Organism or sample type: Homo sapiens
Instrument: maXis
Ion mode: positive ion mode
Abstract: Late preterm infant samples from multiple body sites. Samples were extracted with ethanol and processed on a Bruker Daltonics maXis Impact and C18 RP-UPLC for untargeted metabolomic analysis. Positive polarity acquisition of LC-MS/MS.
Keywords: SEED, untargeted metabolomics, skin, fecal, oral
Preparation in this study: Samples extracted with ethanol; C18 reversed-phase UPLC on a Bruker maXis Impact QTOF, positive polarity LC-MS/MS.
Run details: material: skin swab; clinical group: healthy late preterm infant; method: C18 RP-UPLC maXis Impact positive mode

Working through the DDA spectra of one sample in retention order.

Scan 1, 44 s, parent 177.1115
79.0546  0.04 = C6H7+ loss of C2H10O4 / 81.0691  0.16 = C6H9+ loss of C2H8O4 / 95.0510  0.04 / 95.0836  0.19 = C7H11+ loss of CH6O4 / 97.0646  1.00 = C6H9O+ loss of C2H8O3 / 98.0675  0.05 / 123.0787  0.06 = C8H11O+ loss of 3 H2O / 141.0896  0.04 = C8H13O2+ loss of 2 H2O
Identity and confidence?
Ion C8H17O4+, likely [M+H]+ of C8H16O4; structure open.
Structure candidates for C8H16O4 [M+H]+, most likely first: CC(O)C1(O)CCC(O)OC1C (in silico), p=0.14 | 2,4,6-trimethyloxane-3,4,5-triol, CC1OC(C)C(O)C(C)(O)C1O, p=0.10 | other, p=0.76

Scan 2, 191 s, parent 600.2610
167.0685  0.04 = C9H11O3+ / 181.0473  0.03 / 187.0756  0.02 = C12H11O2+ / 219.1006  0.04 = C13H15O3+ / 237.1130  0.02 = C13H17O4+ / 249.1103  1.00 = C14H17O4+ / 250.1129  0.17 / 251.1217  0.04 / 267.1197  0.03 = C14H19O5+ / 281.1331  0.02 / 283.1499  0.07 / 291.1166  0.05 / 323.1421  0.03 / 337.1040  0.04 / 353.1914  0.02
Annotation?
[M+NH4]+ of C28H38O13. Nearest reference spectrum Lyoniresinol 9'-glucoside, COc1cc(C2c3c(cc(OC)c(O)c3OC)CC(CO)C2COC2OC(CO)C(O)C(O)C2O)cc(OC)c1O; the fit is partial, so an isomer is as likely. Ambiguous: COc1cc(C2c3cc(OC)c(OC4OC(CO)C(O)C(O)C4O)c(OC)c3CC(CO)C2CO)cc(OC)c1O fits too.

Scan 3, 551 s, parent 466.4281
108.0805  0.06 = C7H10N+ / 109.1014  0.08 = C8H13+ / 124.1112  0.07 = C8H14N+ / 404.4267  0.22 = C28H54N+ loss of CH2O3 / 405.4304  0.06 / 448.4157  0.87 = C29H54NO2+ loss of H2O / 449.4207  0.30 / 463.3130  0.08 / 466.4275  1.00 = C29H56NO3+ precursor
Which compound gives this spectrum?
Best formula C29H55NO3 as [M+H]+; not identified further.

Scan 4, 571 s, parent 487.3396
263.0835  0.16 / 319.1456  0.50 = C18H24O3P+ loss of C12H24 / 375.2095  1.00 = C22H32O3P+ loss of C8H16 / 376.2147  0.22 / 431.2690  0.21 = C26H40O3P+ loss of C4H8 / 485.3456  0.18
What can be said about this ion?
Ion C30H48O3P+, likely [M+H]+ of C30H47O3P; structure open. Likely class: Benzene and substituted derivatives.
Structure candidates for C30H47O3P [M+H]+, most likely first: CCP(=O)(Oc1ccc(C(C)(C)C)cc1C(C)(C)C)Oc1ccc(C(C)(C)C)cc1C(C)(C)C (in silico), p=0.08 | bis(2,4-ditert-butyl-6-methylphenyl) hydrogen phosphite, Cc1cc(C(C)(C)C)cc(C(C)(C)C)c1OP(O)Oc1c(C)cc(C(C)(C)C)cc1C(C)(C)C, p=0.06 | bis(2,4-ditert-butylphenyl) ethyl phosphite, CCOP(Oc1ccc(C(C)(C)C)cc1C(C)(C)C)Oc1ccc(C(C)(C)C)cc1C(C)(C)C, p=0.04 | bis(2,6-ditert-butyl-4-methylphenyl) hydrogen phosphite, Cc1cc(C(C)(C)C)c(OP(O)Oc2c(C(C)(C)C)cc(C)cc2C(C)(C)C)c(C(C)(C)C)c1, p=0.04 | other, p=0.78
